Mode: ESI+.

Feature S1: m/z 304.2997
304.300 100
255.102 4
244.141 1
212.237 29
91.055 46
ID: [M]+ of C21H38N: Benzododecinium, CCCCCCCCCCCC[N+](C)(C)Cc1ccccc1, or an isomer much like it. Retention 10.1 min.
Structure candidates for C21H38N [M]+, most likely first: Benzododecinium, CCCCCCCCCCCC[N+](C)(C)Cc1ccccc1: 0.95; none of these: 0.05

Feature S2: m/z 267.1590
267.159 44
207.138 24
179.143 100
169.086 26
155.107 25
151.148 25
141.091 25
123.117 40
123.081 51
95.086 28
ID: Composition C15H23O4+; not identified further. Retention 10.1 min.

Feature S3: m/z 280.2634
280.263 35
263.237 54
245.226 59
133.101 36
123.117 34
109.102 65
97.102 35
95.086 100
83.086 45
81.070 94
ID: Composition C18H34NO+; not identified further. Class: Fatty Acyls. Retention 10.1 min.

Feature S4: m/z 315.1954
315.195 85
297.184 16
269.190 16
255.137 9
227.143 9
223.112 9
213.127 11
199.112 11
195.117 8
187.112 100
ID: Composition C20H27O3+; not identified further. Retention 10.1 min.

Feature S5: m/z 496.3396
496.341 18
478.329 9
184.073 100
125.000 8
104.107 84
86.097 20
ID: LPC 16:0, C24H50NO7P, [M+H]+; lysophosphatidylcholine by its class-specific fragments. Retention 10.3 min.

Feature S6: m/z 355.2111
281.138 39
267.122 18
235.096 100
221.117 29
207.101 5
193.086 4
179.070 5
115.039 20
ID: No annotation. Retention 10.3 min.

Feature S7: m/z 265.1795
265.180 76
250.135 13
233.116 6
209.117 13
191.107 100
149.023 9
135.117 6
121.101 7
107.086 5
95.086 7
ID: Composition C16H25O3+; not identified further. Retention 10.3 min.

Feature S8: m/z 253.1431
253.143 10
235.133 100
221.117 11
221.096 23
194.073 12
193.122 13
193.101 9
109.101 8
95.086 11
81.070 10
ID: Composition C14H21O4+; not identified further. Retention 10.3 min.

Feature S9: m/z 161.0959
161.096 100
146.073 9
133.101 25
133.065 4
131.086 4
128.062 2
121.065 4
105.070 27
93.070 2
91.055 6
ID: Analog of 4-Phenyl-3-buten-2-one (CC(=O)C=Cc1ccccc1); mass difference +14.0157, +CH2. So [M+H]+ of C11H12O. Probably one more CH2 (methylated form or homolog); the site is not known. The link is tentative. Retention 10.3 min.

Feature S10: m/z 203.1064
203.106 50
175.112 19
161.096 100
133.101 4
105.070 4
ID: Composition C13H15O2+; not identified further. Retention 10.3 min.

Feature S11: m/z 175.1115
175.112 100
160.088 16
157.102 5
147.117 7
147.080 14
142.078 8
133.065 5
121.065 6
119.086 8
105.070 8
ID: Composition C12H15O+; not identified further. Retention 10.4 min.

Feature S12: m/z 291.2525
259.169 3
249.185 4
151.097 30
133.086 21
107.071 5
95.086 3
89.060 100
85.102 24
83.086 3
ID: Ion C16H35O4+, likely [M+H]+ of C16H34O4; structure open. Retention 10.4 min.
Structure candidates for C16H34O4 [M+H]+, most likely first: 2-[2-(2-decoxyethoxy)ethoxy]ethanol, CCCCCCCCCCOCCOCCOCCO: 0.30; 2-[2-[2-(8-methylnonoxy)ethoxy]ethoxy]ethanol, CC(C)CCCCCCCOCCOCCOCCO: 0.16; 2-[2-[2-(7-methylnonoxy)ethoxy]ethoxy]ethanol, CCC(C)CCCCCCOCCOCCOCCO: 0.06; 2-[2-[2-(3-methylnonoxy)ethoxy]ethoxy]ethanol, CCCCCCC(C)CCOCCOCCOCCO: 0.06; none of these: 0.42

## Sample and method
Source given for the study: environmental samples
Acquired on: Q Exactive
Preparation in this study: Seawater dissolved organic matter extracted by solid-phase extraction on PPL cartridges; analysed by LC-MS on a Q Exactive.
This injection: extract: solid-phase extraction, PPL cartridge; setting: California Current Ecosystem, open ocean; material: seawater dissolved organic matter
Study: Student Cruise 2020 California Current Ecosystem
